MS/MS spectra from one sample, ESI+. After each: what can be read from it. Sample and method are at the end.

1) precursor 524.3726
strong (>30%): 184.0742 524.3719 [precursor]
medium (5-30%): 104.1060 [C5H14NO+]
weak (<5%): 86.0955 124.9993 [C2H6O4P+] 185.0772 258.1118 341.3060 [C21H41O3+] 342.3120 506.3644 507.3658
Annotation: LPC 18:0, C26H54NO7P, [M+H]+; lysophosphatidylcholine by its class-specific fragments. Observed at 507 s.

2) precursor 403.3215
strong (>30%): 385.3115 [C26H41O2+ (loss of H2O)]
medium (5-30%): 107.0832 109.0994 133.1011 [C10H13+] 135.1168 [C10H15+] 149.1336 [C11H17+] 161.1344 173.1320 [C13H17+] 175.1548 215.1795 [C16H23+] 229.1931 275.1991 [C18H27O2+] 321.2581 [C24H33+ (loss of C2H10O3)] 339.2700 [C24H35O+ (loss of C2H8O2)] 386.3164 403.3221 [precursor]
weak (<5%): 81.0677 95.0860 121.1001 123.1176 145.1040 147.1157 [C11H15+] 177.1635 201.1642 [C15H21+] 203.1466 249.1869 340.2690 387.3226
Annotation: Ion formula C26H43O3+; adduct and structure open. Class: Steroids and steroid derivatives. Confidence 1.00. Observed at 518 s.

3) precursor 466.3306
strong (>30%): 466.3300 [precursor]
medium (5-30%): 294.3170 [C20H40N+] 312.3296
weak (<5%): 83.0853 142.0245 149.0964 155.0103 [C3H8O5P+] 198.0536 223.1672 283.1750 295.3177 313.2193 313.3266 392.2939 [C20H43NO4P+ (loss of C3H6O2)] 393.2947 423.2836 [C21H44O6P+ (loss of C2H5N)] 425.2964 446.3317 447.3463 448.3159 [C23H47NO5P+ (loss of H2O)] 449.3266 450.3699 463.3418
Annotation: C23H49NO6P+; most likely C23H48NO6P as [M+H]+. No structure assigned. Class: Glycerophospholipids. Confidence 0.96. Observed at 521 s.
Candidates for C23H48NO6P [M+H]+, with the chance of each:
- CCCCCCCCC=CCCCCCCCCNCCOP(=O)(O)OCC(O)CO (in silico) 0.09
- none of these 0.91

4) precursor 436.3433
strong (>30%): 309.2585 [C23H33+] 419.3177 [C26H43O4+ (loss of NH3)]
medium (5-30%): 145.1018 [C11H13+] 159.1168 [C12H15+] 161.1303 163.1492 [C12H19+] 185.1344 195.1376 [C12H19O2+] 213.1662 285.1917 321.2100 337.2549 [C24H33O+ (loss of C2H13NO3)] 355.2651 [C24H35O2+ (loss of C2H11NO2)] 356.2693 373.2756 [C24H37O3+ (loss of C2H9NO)] 399.2900 417.3086 420.3223 434.2862
weak (<5%): 135.1164 [C10H15+] 183.1171 [C14H15+] 199.1502 201.1629 [C15H21+] 255.1765 310.2613 359.2856 374.2740 383.2918 [C26H39O2+ (loss of 2 H2O + NH3)]
Annotation: Ion formula C26H46NO4+; adduct and structure open. Class: Steroids and steroid derivatives. Confidence 1.00. Observed at 491 s.

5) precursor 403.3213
strong (>30%): 385.3103 [C26H41O2+ (loss of H2O)]
medium (5-30%): 81.0686 [C6H9+] 135.1174 [C10H15+] 145.1011 [C11H13+] 161.1322 [C12H17+] 163.1507 215.1794 [C16H23+] 229.1627 229.1958 [C17H25+] 249.1847 [C16H25O2+] 275.1985 [C18H27O2+] 339.2722 386.3134
weak (<5%): 95.0834 119.0840 133.1012 [C10H13+] 149.0964 149.1335 [C11H17+] 177.1245 201.1652 [C15H21+] 223.1676 [C14H23O2+] 243.2174 257.2290 263.2027 303.2374 321.2545 385.2462 387.3190
Annotation: Ion formula C26H43O3+; adduct and structure open. Class: Steroids and steroid derivatives. Confidence 1.00. Observed at 517 s.

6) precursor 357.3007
strong (>30%): 265.2526 [C18H33O+ (loss of C3H8O3)] 339.2931
medium (5-30%): 81.0688 [C6H9+] 83.0855 [C6H11+] 95.0833 99.0911 109.1021 [C8H13+] 121.1001 [C9H13+] 123.1194 135.1137 147.1161 [C11H15+] 155.0917 161.1290 163.1465 165.1647 [C12H21+] 179.1437 [C12H19O+] 195.1712 201.1470 [C11H21O3+] 215.1811 247.2412 [C18H31+] 252.1713 266.2542 283.2629 [C18H35O2+ (loss of C3H6O2)] 303.2332 339.2417 340.2947 341.2957 355.2736
Annotation: Ion formula C21H41O4+; adduct and structure open. Confidence 1.00. Observed at 506 s.

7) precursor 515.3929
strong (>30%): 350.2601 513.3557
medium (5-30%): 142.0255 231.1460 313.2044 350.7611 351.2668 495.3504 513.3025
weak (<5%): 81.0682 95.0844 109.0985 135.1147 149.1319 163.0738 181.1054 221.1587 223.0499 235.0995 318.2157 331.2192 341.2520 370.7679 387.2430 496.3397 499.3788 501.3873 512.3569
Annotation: Not annotated. Observed at 581 s.

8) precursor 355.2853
strong (>30%): 245.2271 [C18H29+] 263.2379 [C18H31O+ (loss of C3H8O3)] 337.2737 [C21H37O3+ (loss of H2O)]
medium (5-30%): 81.0688 [C6H9+] 95.0838 97.0996 109.1004 [C8H13+] 121.1002 [C9H13+] 123.1161 [C9H15+] 133.1019 [C10H13+] 135.1159 [C10H15+] 137.1327 [C10H17+] 147.1169 [C11H15+] 149.1326 [C11H17+] 151.1476 [C11H19+] 161.1329 [C12H17+] 163.1480 [C12H19+] 165.1644 [C12H21+] 175.1491 [C13H19+] 179.1814 246.2313 264.2406 338.2770 355.2834 [precursor]
weak (<5%): 91.0525 119.0850 [C9H11+] 189.1643 [C14H21+] 265.2498
Annotation: MG 18:2, C21H38O4, [M+H]+ (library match). Compound class: monoacylglycerol. Observed at 551 s.

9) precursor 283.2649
strong (>30%): 139.1111 [C9H15O+] 247.2407 [C18H31+ (loss of 2 H2O)] 265.2545 [C18H33O+ (loss of H2O)] 283.2646 [precursor]
medium (5-30%): 83.0844 [C6H11+] 85.0994 97.0646 [C6H9O+] 97.1001 [C7H13+] 111.0798 [C7H11O+] 115.0766 123.1165 [C9H15+] 125.1337 129.0923 135.1179 [C10H15+] 149.1340 153.1281 [C10H17O+] 157.1213 [C9H17O2+] 163.1479 167.1473 171.1398 181.1592 [C12H21O+] 185.1544 [C11H21O2+ (loss of C7H14)] 195.1747 [C13H23O+ (loss of C5H12O)] 199.1696 [C12H23O2+ (loss of C6H12)] 209.1920 213.1860 [C13H25O2+ (loss of C5H10)] 248.2455 266.2580
Annotation: Ion formula C18H35O2+; adduct and structure open. Confidence 1.00. Observed at 507 s.

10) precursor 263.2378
strong (>30%): 263.2380 [precursor]
medium (5-30%): 81.0679 83.0851 [C6H11+] 109.1013 [C8H13+] 121.1021 [C9H13+] 133.1031 161.1349 165.1636 [C12H21+ (loss of C6H10O)] 175.1492 [C13H19+ (loss of C5H12O)] 245.2264 [C18H29+ (loss of H2O)] 246.2329 [C18H30+•]
weak (<5%): 93.0686 95.0830 105.0706 [C8H9+] 107.0912 123.1202 135.1171 [C10H15+] 141.1269 [C9H17O+] 147.1170 [C11H15+] 149.1318 [C11H17+] 152.1538 163.1520 167.0175 167.1465 179.1779 207.0729 243.1413 247.2369
Annotation: Ion formula C18H31O+; adduct and structure open. Class: Fatty Acyls. May be an in-source fragment. Confidence 1.00. Observed at 549 s.

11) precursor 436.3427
strong (>30%): 373.2760 [C24H37O3+ (loss of C2H9NO)] 419.3148 [C26H43O4+ (loss of NH3)]
medium (5-30%): 91.0558 97.0645 [C6H9O+] 145.1044 149.1324 [C11H17+] 161.1344 183.1206 189.1648 [C14H21+] 192.1418 195.1410 203.1811 239.1828 261.1816 285.1885 309.2544 321.2115 355.2675 359.2979 374.2801 383.2954 [C26H39O2+ (loss of 2 H2O + NH3)] 400.2970 401.3156 417.3018 419.2400 420.3195 421.3254 434.2943
Annotation: Ion formula C26H46NO4+; adduct and structure open. Confidence 0.98. Observed at 494 s.

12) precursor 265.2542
strong (>30%): 247.2437 [C18H31+ (loss of H2O)] 265.2534 [precursor]
medium (5-30%): 81.0690 [C6H9+] 83.0851 [C6H11+] 93.0695 [C7H9+] 95.0849 [C7H11+] 123.1165 [C9H15+] 135.1161 [C10H15+] 163.1510 248.2473
weak (<5%): 79.0503 97.1004 [C7H13+] 99.1107 107.0866 [C8H11+] 109.1005 [C8H13+] 121.1029 125.1322 [C9H17+] 139.1092 149.1336 [C11H17+] 151.1491 [C11H19+] 168.1895 177.1649 [C13H21+ (loss of C5H12O)] 177.1816 181.1458 191.1837 201.1486 209.1913 [C14H25O+ (loss of C4H8)] 259.1143
Annotation: Ion formula C18H33O+; adduct and structure open. Confidence 1.00. May be an in-source fragment of scan 6. Observed at 510 s.

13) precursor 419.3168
strong (>30%): 309.2597 [C23H33+] 355.2638 [C24H35O2+ (loss of C2H8O2)] 373.2744 [C24H37O3+ (loss of C2H6O)] 419.3153 [precursor]
medium (5-30%): 119.0863 [C9H11+] 129.0908 [C7H13O2+] 131.0838 133.1005 [C10H13+] 145.1031 147.1181 149.1324 [C11H17+] 199.1510 201.1664 213.1660 215.1806 [C16H23+] 229.1566 259.1743 310.2596 327.2711 337.2533 [C24H33O+ (loss of C2H10O3)] 338.2584 356.2701 [C24H36O2+•] 374.2852 383.2947 [C26H39O2+ (loss of 2 H2O)] 399.3200 401.3032 [C26H41O3+ (loss of H2O)] 417.3028 417.3752
Annotation: Ion formula C26H43O4+; adduct and structure open. Class: Steroids and steroid derivatives. Confidence 1.00. Observed at 492 s.

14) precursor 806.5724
strong (>30%): 184.0750 [C12H10NO+] 806.5693
medium (5-30%): 185.0773 369.3530 [C27H45+]
weak (<5%): 86.0953 442.2988 452.3083 454.2968 455.3175 457.3198 483.3264 534.2500 803.4810 803.5477 804.5047 804.5663
Annotation: PC 38:6, C46H80NO8P, [M+H]+; phosphatidylcholine by its class-specific fragments. Sum composition; the individual chains are not resolved. Observed at 556 s.

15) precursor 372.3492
strong (>30%): 310.3116 [C20H40NO+ (loss of C2H6O2)] 328.3231 [C20H42NO2+ (loss of C2H4O)] 372.3481 [precursor]
medium (5-30%): 88.0725 329.3252
weak (<5%): 91.0532 95.0837 113.0551 117.0667 135.1170 [C10H15+] 139.1155 189.0938 209.1410 268.2628 [C17H34NO+] 279.2738 280.3047 292.2998 [C20H38N+ (loss of C2H8O3)] 298.3108 [C19H40NO+ (loss of C3H6O2)] 310.2507 311.0724 311.3150 324.3283 [C21H42NO+ (loss of CH4O2)] 328.2802 336.3258 [C22H42NO+ (loss of 2 H2O)] 337.2368 353.3351 354.3479 370.3251
Annotation: Ion formula C22H46NO3+; adduct and structure open. Confidence 0.99. Observed at 500 s.

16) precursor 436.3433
strong (>30%): 309.2604 355.2649 [C24H35O2+ (loss of C2H11NO2)] 373.2758 [C24H37O3+ (loss of C2H9NO)] 419.3139 [C26H43O4+ (loss of NH3)]
medium (5-30%): 133.1024 135.1185 145.1001 [C11H13+] 149.1315 [C11H17+] 177.1287 197.0831 213.1632 [C16H21+] 215.1813 227.1812 310.2661 321.2076 [C19H29O4+] 337.2497 356.2648 374.2763 383.2927 [C26H39O2+ (loss of 2 H2O + NH3)] 384.2908 [C25H38NO2+ (loss of CH8O2)] 401.3081 417.2979 419.2415 420.3181 421.3173
weak (<5%): 195.1368 [C12H19O2+] 319.2365 399.2923
Annotation: C26H46NO4+; most likely C26H42O4 as [M+NH4]+. No structure assigned. Class: Steroids and steroid derivatives. Confidence 0.95. Observed at 490 s.
Candidates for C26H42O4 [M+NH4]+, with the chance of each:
- CCOC(=O)CCC(C)C1CCC2C3CCC4CC(O)CCC4(C)C3CC(=O)C12C (in silico) 0.10
- none of these 0.90

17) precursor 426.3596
strong (>30%): 426.3593 [precursor]
medium (5-30%): 85.0273 [C4H5O2+]
weak (<5%): 86.0307 95.0846 [C7H11+] 135.1163 [C10H15+] 144.1021 [C7H14NO2+] 149.0956 265.2519 [C18H33O+] 269.1720 297.2032 367.2838 [C22H39O4+ (loss of C3H9N)] 368.2876 424.3432
Annotation: C25H47NO4, seen as [M+H]+: CAR 18:1. Compound class: acylcarnitine. Observed at 492 s.

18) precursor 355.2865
strong (>30%): 95.0849 [C7H11+] 245.2264 [C18H29+] 263.2381 [C18H31O+ (loss of C3H8O3)]
medium (5-30%): 81.0691 [C6H9+] 83.0840 93.0675 97.1005 [C7H13+] 99.0659 107.0860 [C8H11+] 109.1008 [C8H13+] 121.1029 123.1151 133.0971 135.1155 141.1265 [C9H17O+] 161.1332 [C12H17+] 165.1651 175.1511 189.1638 [C14H21+] 246.2178 264.2381 308.9554 337.2181 337.2742 [C21H37O3+ (loss of H2O)] 338.2792 355.2853 [precursor]
weak (<5%): 79.0594 120.0872
Annotation: C21H38O4, [M+H]+: MG 18:2 or an isomer (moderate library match). Class: monoacylglycerol. Observed at 540 s.

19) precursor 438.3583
strong (>30%): 385.3102 [C26H41O2+ (loss of 2 H2O + NH3)] 436.3386
medium (5-30%): 83.0837 119.0857 [C9H11+] 121.1002 [C9H13+] 135.1206 149.1354 157.0997 159.1161 [C12H15+] 163.1488 [C12H19+] 175.1508 203.1800 [C15H23+] 207.1361 225.1712 235.2219 249.1878 313.2683 314.2810 339.2675 [C24H35O+ (loss of C2H13NO3)] 340.2699 383.2932 386.3187 [C26H42O2+•] 387.3116 401.3057 403.3223 [C26H43O3+ (loss of H2O + NH3)] 419.3190 421.3202 436.2707
Annotation: Ion formula C26H48NO4+; adduct and structure open. Class: Steroids and steroid derivatives. Confidence 0.97. Observed at 522 s.
Candidates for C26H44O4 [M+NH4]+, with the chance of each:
- COC(=O)CCC(C)C1CCC2C3C(CCC12C)C1(C)CCC(O)CC1CC3(C)O 0.11
- Obeticholic acid, CCC1C(O)C2C3CCC(C(C)CCC(=O)O)C3(C)CCC2C2(C)CCC(O)CC12 0.08
- CCC1(O)CC2CC(O)CCC2(C)C2CCC3(C)C(C(C)CCC(=O)O)CCC3C21 0.08
- CCOC(=O)CCC(C)C1CCC2C3CCC4CC(O)CCC4(C)C3CC(O)C12C 0.06
- CCC12CC(O)CCC1(C)C1CCC3(C)C(C(C)CCC(=O)O)CCC3C1C(O)C2 0.05
- none of these 0.62

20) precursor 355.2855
strong (>30%): 245.2269 [C18H29+] 263.2379 [C18H31O+ (loss of C3H8O3)] 264.2419 337.2746 [C21H37O3+ (loss of H2O)]
medium (5-30%): 81.0685 93.0677 95.0851 [C7H11+] 97.0990 109.1004 [C8H13+] 119.0843 [C9H11+] 121.1001 [C9H13+] 123.1153 133.0993 135.1169 [C10H15+] 137.1346 141.1232 147.1158 [C11H15+] 149.1334 [C11H17+] 161.1320 [C12H17+] 163.1462 165.1641 [C12H21+] 175.1459 177.1643 [C13H21+] 181.1596 [C12H21O+] 246.2301 281.2480 [C18H33O2+ (loss of C3H6O2)] 338.2794 355.2833 [precursor]
Annotation: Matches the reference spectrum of MG 18:2: C21H38O4, ion [M+H]+. Compound class: monoacylglycerol. Observed at 543 s.

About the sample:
Organism or sample type: Mus musculus
Mass spectrometer: maXis
Preparation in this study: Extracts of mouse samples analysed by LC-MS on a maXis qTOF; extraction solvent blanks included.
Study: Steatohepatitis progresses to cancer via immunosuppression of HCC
Tags: HCC, NAFLD, NASH
